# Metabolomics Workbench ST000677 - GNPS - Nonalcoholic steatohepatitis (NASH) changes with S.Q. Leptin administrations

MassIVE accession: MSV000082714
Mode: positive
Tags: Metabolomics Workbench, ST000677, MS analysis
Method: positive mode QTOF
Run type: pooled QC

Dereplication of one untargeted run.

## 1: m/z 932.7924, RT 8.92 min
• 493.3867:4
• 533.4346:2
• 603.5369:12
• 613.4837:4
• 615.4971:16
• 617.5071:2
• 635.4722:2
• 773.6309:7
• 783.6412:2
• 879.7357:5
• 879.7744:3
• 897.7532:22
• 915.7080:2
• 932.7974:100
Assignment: Ion formula probably C57H106NO8+.
Peaks: 493.3867 C30H53O5+; 603.5369 C39H71O4+; 615.4971 C39H67O5+; 773.6309 C48H85O7+; 897.7532 C57H101O7+; 932.7974 C57H106NO8+ precursor

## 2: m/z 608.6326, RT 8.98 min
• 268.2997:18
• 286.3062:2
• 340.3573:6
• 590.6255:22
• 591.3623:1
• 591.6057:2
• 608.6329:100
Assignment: Likely formula C40H81NO2 ([M+H]+, ion C40H82NO2+). Likely class: Fatty Acyls. Estimated probability 1.00.
Peaks: 268.2997 C18H38N+; 340.3573 C22H46NO+; 590.6255 C40H80NO+; 591.6057 C40H79O2+; 608.6329 C40H82NO2+ precursor
Candidates for C40H81NO2 [M+H]+, with the chance of each: N-[(2S,3R)-3-hydroxyoctadecan-2-yl]docosanamide, CCCCCCCCCCCCCCCCCCCCCC(=O)NC(C)C(O)CCCCCCCCCCCCCCC 0.30; CCCCCCCCCCCCCCCCCCCCCC(=O)NC(CO)CCCCCCCCCCCCCCCC (in silico) 0.05; not listed 0.65

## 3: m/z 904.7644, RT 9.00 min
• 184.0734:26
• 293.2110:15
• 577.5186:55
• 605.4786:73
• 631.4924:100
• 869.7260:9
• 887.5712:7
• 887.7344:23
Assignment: Level 3: C55H98O8 | [M+NH4]+ | TG 52:4;O2 or isomer.
Peaks: 184.0734 C9H12O4+•; 293.2110 C18H29O3+; 577.5186 C37H69O4+; 605.4786 C37H65O6+; 631.4924 C39H67O6+; 887.7344 C55H99O8+

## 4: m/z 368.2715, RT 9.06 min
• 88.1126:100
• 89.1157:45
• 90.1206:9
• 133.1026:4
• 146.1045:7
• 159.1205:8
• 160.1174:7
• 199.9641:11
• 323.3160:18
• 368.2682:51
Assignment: Unassigned.

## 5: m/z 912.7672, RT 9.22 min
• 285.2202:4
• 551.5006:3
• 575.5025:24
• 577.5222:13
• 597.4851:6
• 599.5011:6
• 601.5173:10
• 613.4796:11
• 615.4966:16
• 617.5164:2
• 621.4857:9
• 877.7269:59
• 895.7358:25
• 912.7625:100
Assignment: Composition C57H102NO7+; not identified further. Likely class: Glycerolipids. Estimated probability 0.98.
Peaks: 285.2202 C20H29O+; 551.5006 C35H67O4+; 575.5025 C37H67O4+; 597.4851 C39H65O4+; 599.5011 C39H67O4+; 601.5173 C39H69O4+; 613.4796 C39H65O5+; 615.4966 C39H67O5+; 617.5164 C39H69O5+; 877.7269 C57H97O6+; 895.7358 C57H99O7+; 912.7625 C57H102NO7+ precursor

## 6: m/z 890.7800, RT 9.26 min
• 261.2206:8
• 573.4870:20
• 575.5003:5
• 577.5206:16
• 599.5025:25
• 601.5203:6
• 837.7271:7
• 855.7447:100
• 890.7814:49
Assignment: Likely formula C55H100O7 ([M+NH4]+, ion C55H104NO7+). Likely class: Glycerolipids. Estimated probability 0.99.
Peaks: 261.2206 C18H29O+; 573.4870 C37H65O4+; 575.5003 C37H67O4+; 577.5206 C37H69O4+; 601.5203 C39H69O4+; 837.7271 C55H97O5+; 855.7447 C55H99O6+; 890.7814 C55H104NO7+ precursor

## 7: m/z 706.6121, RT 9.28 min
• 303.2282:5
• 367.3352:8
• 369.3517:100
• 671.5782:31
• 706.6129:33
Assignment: Lipid CE 20:4;O (C47H76O3, [M+NH4]+); chains and positions are not fixed. Estimated probability 0.99.
Peaks: 367.3352 C27H43+; 369.3517 C27H45+; 671.5782 C47H75O2+; 706.6129 C47H80NO3+ precursor

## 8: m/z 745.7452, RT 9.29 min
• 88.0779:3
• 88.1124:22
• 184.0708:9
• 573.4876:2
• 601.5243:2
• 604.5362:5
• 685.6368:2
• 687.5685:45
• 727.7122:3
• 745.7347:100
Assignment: No annotation.

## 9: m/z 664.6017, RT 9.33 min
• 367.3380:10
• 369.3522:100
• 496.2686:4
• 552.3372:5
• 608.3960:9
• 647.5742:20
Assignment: Level 3: CE 18:3 | C45H74O2 | [M+NH4]+.
Peaks: 367.3380 C27H43+; 369.3522 C27H45+; 647.5742 C45H75O2+

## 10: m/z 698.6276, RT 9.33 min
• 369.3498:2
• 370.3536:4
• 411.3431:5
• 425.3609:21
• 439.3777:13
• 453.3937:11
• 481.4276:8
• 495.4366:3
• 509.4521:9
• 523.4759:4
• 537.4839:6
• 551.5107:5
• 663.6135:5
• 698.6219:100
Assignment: Level 4: C42H84NO6+.
Peaks: 369.3498 C27H45+; 425.3609 C26H49O4+; 439.3777 C27H51O4+; 453.3937 C28H53O4+; 481.4276 C30H57O4+; 537.4839 C34H65O4+; 698.6219 C42H84NO6+ precursor

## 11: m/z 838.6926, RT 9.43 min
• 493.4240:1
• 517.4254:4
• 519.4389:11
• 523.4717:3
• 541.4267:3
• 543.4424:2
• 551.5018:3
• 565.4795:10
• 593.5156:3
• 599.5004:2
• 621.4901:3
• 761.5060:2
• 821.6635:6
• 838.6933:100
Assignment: Level 3: TG 50:7 | C53H88O6 | [M+NH4]+.
Peaks: 493.4240 C31H57O4+; 517.4254 C33H57O4+; 519.4389 C33H59O4+; 523.4717 C33H63O4+; 541.4267 C35H57O4+; 543.4424 C35H59O4+; 551.5018 C35H67O4+; 565.4795 C35H65O5+; 593.5156 C37H69O5+; 599.5004 C39H67O4+; 621.4901 C41H65O4+; 821.6635 C53H89O6+; 838.6933 C53H92NO6+ precursor

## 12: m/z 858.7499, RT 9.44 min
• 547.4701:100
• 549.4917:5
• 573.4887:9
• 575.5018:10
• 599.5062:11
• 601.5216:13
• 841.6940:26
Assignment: Likely formula C54H96O6 ([M+NH4]+, ion C54H100NO6+). Likely class: Glycerolipids. Estimated probability 0.99.
Peaks: 547.4701 C35H63O4+; 573.4887 C37H65O4+; 575.5018 C37H67O4+; 599.5062 C39H67O4+; 601.5216 C39H69O4+

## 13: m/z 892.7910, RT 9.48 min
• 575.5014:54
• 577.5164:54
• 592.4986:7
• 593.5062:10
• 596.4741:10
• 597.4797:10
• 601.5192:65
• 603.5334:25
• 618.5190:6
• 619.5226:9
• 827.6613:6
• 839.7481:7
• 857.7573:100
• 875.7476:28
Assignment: Likely formula C55H102O7 ([M+NH4]+, ion C55H106NO7+). Estimated probability 0.97.
Peaks: 575.5014 C37H67O4+; 577.5164 C37H69O4+; 603.5334 C39H71O4+; 839.7481 C55H99O5+; 857.7573 C55H101O6+

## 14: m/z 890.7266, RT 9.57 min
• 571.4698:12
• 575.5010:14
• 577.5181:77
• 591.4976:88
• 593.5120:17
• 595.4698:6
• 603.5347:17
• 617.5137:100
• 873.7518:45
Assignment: Ion formula probably C57H96NO6+.
Peaks: 571.4698 C37H63O4+; 575.5010 C37H67O4+; 577.5181 C37H69O4+; 591.4976 C37H67O5+; 593.5120 C37H69O5+; 595.4698 C39H63O4+; 603.5347 C39H71O4+; 617.5137 C39H69O5+

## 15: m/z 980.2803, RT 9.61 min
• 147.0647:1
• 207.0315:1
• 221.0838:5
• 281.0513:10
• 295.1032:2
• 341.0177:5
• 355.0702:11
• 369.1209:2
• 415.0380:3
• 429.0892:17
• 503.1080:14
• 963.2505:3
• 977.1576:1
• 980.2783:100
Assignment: Unassigned.

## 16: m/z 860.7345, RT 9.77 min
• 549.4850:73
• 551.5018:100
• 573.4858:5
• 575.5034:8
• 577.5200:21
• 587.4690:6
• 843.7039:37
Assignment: Likely formula C53H94O7 ([M+NH4]+, ion C53H98NO7+). Estimated probability 0.98.
Peaks: 549.4850 C35H65O4+; 551.5018 C35H67O4+; 573.4858 C37H65O4+; 575.5034 C37H67O4+; 577.5200 C37H69O4+; 587.4690 C37H63O5+; 843.7039 C53H95O7+

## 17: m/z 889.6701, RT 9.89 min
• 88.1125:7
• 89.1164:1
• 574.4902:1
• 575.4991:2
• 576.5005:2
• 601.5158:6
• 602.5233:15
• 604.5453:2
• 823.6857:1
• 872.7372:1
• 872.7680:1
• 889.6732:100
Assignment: Ion formula probably C55H94KO6+.
Peaks: 576.5005 C39H69K+•; 601.5158 C39H69O4+; 602.5233 C39H70O4+•; 604.5453 C39H72O4+•; 823.6857 C53H91O6+; 889.6732 C55H94KO6+ precursor

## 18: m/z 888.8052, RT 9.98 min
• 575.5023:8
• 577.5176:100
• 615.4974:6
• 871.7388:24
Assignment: Likely formula C56H102O6 ([M+NH4]+, ion C56H106NO6+). Estimated probability 0.91.
Peaks: 575.5023 C37H67O4+; 577.5176 C37H69O4+

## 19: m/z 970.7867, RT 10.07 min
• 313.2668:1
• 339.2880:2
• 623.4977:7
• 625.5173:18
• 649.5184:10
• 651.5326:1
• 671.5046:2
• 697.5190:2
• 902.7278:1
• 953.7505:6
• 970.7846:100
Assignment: Composition C63H104NO6+; not identified further. Likely class: Glycerolipids. Estimated probability 0.99.
Peaks: 339.2880 C21H39O3+; 625.5173 C41H69O4+; 649.5184 C43H69O4+; 651.5326 C43H71O4+; 671.5046 C45H67O4+; 697.5190 C47H69O4+; 902.7278 C58H96NO6+; 970.7846 C63H104NO6+ precursor

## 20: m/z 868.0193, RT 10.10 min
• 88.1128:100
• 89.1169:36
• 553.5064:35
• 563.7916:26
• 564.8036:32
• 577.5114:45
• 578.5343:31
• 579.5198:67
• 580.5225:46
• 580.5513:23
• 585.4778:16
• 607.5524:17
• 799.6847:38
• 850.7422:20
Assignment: No confident match or formula.

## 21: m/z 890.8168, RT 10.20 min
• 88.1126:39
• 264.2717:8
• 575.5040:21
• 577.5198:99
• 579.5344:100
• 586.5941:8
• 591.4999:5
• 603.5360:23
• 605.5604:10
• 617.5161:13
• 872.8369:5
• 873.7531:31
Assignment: Composition C56H108NO6+; not identified further. Likely class: Glycerolipids. Estimated probability 0.98.
Peaks: 575.5040 C37H67O4+; 577.5198 C37H69O4+; 579.5344 C37H71O4+; 586.5941 C40H76NO+; 591.4999 C37H67O5+; 603.5360 C39H71O4+

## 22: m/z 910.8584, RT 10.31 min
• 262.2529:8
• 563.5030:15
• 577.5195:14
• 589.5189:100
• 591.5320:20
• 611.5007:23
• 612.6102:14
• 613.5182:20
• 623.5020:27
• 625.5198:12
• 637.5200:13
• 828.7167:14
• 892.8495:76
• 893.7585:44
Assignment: Not annotated.

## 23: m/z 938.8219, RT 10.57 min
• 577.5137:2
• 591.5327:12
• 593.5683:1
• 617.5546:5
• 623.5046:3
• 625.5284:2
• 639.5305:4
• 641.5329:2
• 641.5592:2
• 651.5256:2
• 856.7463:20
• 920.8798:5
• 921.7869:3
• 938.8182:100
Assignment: Composition C60H108NO6+; not identified further. Likely class: Glycerolipids. Estimated probability 0.99.
Peaks: 591.5327 C38H71O4+; 593.5683 C42H73O+; 623.5046 C41H67O4+; 639.5305 C42H71O4+; 856.7463 C55H100O6+•; 921.7869 C60H105O6+; 938.8182 C60H108NO6+ precursor

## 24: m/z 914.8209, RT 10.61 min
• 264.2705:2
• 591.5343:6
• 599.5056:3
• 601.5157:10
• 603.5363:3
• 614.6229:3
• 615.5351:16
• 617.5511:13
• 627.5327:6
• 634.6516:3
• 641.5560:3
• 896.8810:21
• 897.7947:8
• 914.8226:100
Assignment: Level 3: TG 55:4 | C58H104O6 | [M+NH4]+.
Peaks: 591.5343 C38H71O4+; 599.5056 C39H67O4+; 601.5157 C39H69O4+; 603.5363 C39H71O4+; 614.6229 C42H80NO+; 615.5351 C40H71O4+; 617.5511 C40H73O4+; 627.5327 C41H71O4+; 634.6516 C42H84NO2+; 897.7947 C58H105O6+; 914.8226 C58H108NO6+ precursor

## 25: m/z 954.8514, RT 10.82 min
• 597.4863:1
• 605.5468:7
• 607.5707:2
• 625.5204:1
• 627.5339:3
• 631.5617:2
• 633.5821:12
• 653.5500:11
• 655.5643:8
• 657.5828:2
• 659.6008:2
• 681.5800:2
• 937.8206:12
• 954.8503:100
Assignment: Level 3: TG 58:5 | C61H108O6 | [M+NH4]+.
Peaks: 597.4863 C39H65O4+; 605.5468 C39H73O4+; 607.5707 C42H73NO+•; 625.5204 C41H69O4+; 627.5339 C41H71O4+; 631.5617 C41H75O4+; 633.5821 C41H77O4+; 653.5500 C43H73O4+; 655.5643 C43H75O4+; 657.5828 C43H77O4+; 659.6008 C43H79O4+; 681.5800 C45H77O4+; 937.8206 C61H109O6+; 954.8503 C61H112NO6+ precursor

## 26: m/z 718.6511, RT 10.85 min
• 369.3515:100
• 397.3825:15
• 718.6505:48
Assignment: Lipid: CE 22:4 (C49H80O2, [M+NH4]+).
Peaks: 369.3515 C27H45+; 397.3825 C29H49+; 718.6505 C49H84NO2+ precursor

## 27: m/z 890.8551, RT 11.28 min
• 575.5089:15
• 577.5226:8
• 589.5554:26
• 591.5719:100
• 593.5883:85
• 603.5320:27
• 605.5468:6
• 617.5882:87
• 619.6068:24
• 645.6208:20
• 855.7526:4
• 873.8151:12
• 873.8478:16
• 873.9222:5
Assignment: Ion formula probably C57H112NO5+.
Peaks: 589.5554 C39H73O3+; 591.5719 C39H75O3+; 593.5883 C39H77O3+; 605.5468 C39H73O4+; 617.5882 C41H77O3+; 645.6208 C43H81O3+

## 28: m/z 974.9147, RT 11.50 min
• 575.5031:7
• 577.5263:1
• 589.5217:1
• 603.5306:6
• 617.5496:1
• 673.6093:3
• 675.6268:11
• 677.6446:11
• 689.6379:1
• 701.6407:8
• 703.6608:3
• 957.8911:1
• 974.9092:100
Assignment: [M+NH4]+ of TG 59:2, C62H116O6 (rule-based lipid annotation).
Peaks: 575.5031 C37H67O4+; 589.5217 C38H69O4+; 603.5306 C39H71O4+; 617.5496 C40H73O4+; 673.6093 C44H81O4+; 675.6268 C44H83O4+; 677.6446 C44H85O4+; 701.6407 C46H85O4+; 703.6608 C46H87O4+; 974.9092 C62H120NO6+ precursor

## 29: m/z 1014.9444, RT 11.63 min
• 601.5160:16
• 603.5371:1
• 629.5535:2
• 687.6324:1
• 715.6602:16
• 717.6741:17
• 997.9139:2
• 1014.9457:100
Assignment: triacylglycerol; TG 62:3; C65H120O6; [M+NH4]+.
Peaks: 601.5160 C39H69O4+; 603.5371 C39H71O4+; 629.5535 C41H73O4+; 687.6324 C45H83O4+; 715.6602 C47H87O4+; 717.6741 C47H89O4+; 997.9139 C65H121O6+; 1014.9457 C65H124NO6+ precursor

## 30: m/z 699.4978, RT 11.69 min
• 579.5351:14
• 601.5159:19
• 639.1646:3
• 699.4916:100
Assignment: Likely formula C37H73O8P ([M+Na]+, ion C37H73NaO8P+). Likely class: Glycerophospholipids. Estimated probability 0.90.
Peaks: 579.5351 C35H72NaO4+; 601.5159 C37H70NaO4+; 699.4916 C37H73NaO8P+ precursor

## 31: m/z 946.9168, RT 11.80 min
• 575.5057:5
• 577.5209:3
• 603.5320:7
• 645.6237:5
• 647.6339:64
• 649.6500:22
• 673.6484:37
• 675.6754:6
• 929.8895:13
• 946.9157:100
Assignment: Ion formula probably C61H120NO5+.
Peaks: 577.5209 C37H69O4+; 647.6339 C43H83O3+; 649.6500 C43H85O3+; 673.6484 C45H85O3+; 929.8895 C61H117O5+; 946.9157 C61H120NO5+ precursor

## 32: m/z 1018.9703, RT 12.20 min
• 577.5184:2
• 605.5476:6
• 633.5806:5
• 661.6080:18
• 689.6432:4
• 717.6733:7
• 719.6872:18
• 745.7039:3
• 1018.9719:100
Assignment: Lipid: TG 62:1 (C65H124O6, [M+NH4]+). Only the total of carbons and double bonds is known.
Peaks: 577.5184 C37H69O4+; 605.5476 C39H73O4+; 633.5806 C41H77O4+; 689.6432 C45H85O4+; 717.6733 C47H89O4+; 719.6872 C47H91O4+; 745.7039 C49H93O4+; 1018.9719 C65H128NO6+ precursor
